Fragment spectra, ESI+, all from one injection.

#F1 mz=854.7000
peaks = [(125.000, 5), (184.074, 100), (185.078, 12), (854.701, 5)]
Lipid: PC O-42:3 (C50H96NO7P, [M+H]+). Eluted at 23.9 min.
Peak assignments: m/z 854.701 C50H97NO7P+ (precursor) | m/z 184.074 C5H15NO4P+ | m/z 125.000 C2H6O4P+

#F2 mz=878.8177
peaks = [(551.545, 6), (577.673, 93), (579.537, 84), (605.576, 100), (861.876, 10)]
Ion formula C55H108NO6+; adduct and structure open. Eluted at 28.7 min.
Peak assignments: m/z 579.537 C37H71O4+

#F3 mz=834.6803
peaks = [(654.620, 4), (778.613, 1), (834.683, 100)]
[M+Na]+ of HexCer 42:1;O2, C48H93NO8. Another ion of the same compound would help confirm this. Eluted at 24.4 min.
Peak assignments: m/z 834.683 C48H93NNaO8+ (precursor) | m/z 654.620 C42H81NNaO2+

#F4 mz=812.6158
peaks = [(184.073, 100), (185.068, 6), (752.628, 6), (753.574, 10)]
Lipid: PC 38:3 (C46H86NO8P, [M+H]+). Eluted at 21.2 min.
Peak assignments: m/z 184.073 C5H15NO4P+

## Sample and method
Mass spectrometer: LTQ Velos ETD
Study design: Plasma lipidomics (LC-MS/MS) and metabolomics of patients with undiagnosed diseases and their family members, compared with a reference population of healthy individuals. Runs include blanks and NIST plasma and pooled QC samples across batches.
Run type: pooled QC
Method: LC-MS/MS lipidomics, positive mode
Data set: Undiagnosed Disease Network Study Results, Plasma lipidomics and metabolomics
